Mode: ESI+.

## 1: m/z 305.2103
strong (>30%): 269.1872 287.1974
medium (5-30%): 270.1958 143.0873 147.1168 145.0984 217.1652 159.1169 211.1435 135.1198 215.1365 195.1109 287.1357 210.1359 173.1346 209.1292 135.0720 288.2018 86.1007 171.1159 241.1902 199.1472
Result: Ion formula C19H29O3+; adduct and structure open. Confidence 1.00. Retention 256 s.
Ranked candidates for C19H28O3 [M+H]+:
  14 alpha-hydroxytestosterone, CC12CCC(=O)C=C1CCC1C2CCC2(C)C(O)CCC12O: 0.05
  7a hydroxy dhea, CC12CCC3C(C(O)C=C4CC(O)CCC43C)C1CCC2=O: 0.05
  something else: 0.90
Peaks:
  171.1159 = C13H15+
  199.1472 = C15H19+
  269.1872 = C19H25O+
  270.1958 = C19H26O+•
  287.1974 = C19H27O2+

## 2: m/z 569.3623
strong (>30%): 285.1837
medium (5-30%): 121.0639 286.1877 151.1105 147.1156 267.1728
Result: Ion formula C38H49O4+; adduct and structure open. Confidence 0.97. Retention 264 s.
Peaks:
  121.0639 = C8H9O+
  147.1156 = C11H15+
  151.1105 = C10H15O+
  267.1728 = C19H23O+
  285.1837 = C19H25O2+

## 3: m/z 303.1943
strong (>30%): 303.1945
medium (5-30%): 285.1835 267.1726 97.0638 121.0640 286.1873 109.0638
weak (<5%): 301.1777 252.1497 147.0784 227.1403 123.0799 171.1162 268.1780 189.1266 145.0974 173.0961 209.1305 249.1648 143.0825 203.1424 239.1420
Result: Ion formula C19H27O3+; adduct and structure open. Confidence 1.00. Retention 228 s.
Peaks:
  97.0638 = C6H9O+
  109.0638 = C7H9O+
  121.0640 = C8H9O+
  123.0799 = C8H11O+
  147.0784 = C10H11O+
  171.1162 = C13H15+
  189.1266 = C13H17O+
  209.1305 = C16H17+
  227.1403 = C16H19O+
  239.1420 = C17H19O+
  252.1497 = C18H20O+•
  267.1726 = C19H23O+
  285.1835 = C19H25O2+
  303.1945 = C19H27O3+ (precursor)

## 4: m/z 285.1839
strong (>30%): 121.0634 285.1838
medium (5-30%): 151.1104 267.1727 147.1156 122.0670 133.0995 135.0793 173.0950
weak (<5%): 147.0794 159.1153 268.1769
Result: [M+H]+, C19H24O2, CC12C=CC(=O)C=C1CCC1C2CCC2(C)C(=O)CCC12, Androsta-1,4-Dien-3,17-Dione [level 2] Stereochemistry is not determined. Retention 264 s.
Peaks:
  121.0634 = C8H9O+
  133.0995 = C10H13+
  135.0793 = C9H11O+
  147.0794 = C10H11O+
  147.1156 = C11H15+
  151.1104 = C10H15O+
  159.1153 = C12H15+
  173.0950 = C12H13O+
  267.1727 = C19H23O+
  285.1838 = C19H25O2+ (precursor)

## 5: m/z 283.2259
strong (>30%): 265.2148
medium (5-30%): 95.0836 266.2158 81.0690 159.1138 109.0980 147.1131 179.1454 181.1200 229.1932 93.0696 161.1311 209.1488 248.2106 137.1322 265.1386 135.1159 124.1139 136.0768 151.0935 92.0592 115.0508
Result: Ion formula C17H31O3+; adduct and structure open. Confidence 0.99. Retention 271 s.
Peaks:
  81.0690 = C6H9+
  93.0696 = C7H9+
  135.1159 = C10H15+
  137.1322 = C10H17+
  181.1200 = C11H17O2+
  229.1932 = C17H25+
  265.2148 = C17H29O2+

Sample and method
Organism: Homo sapiens
MS platform: maXis impact HD
Run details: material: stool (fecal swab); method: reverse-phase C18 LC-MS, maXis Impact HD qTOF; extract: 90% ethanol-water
Dataset: American Gut Phase 1 - Metabolomics
Accession: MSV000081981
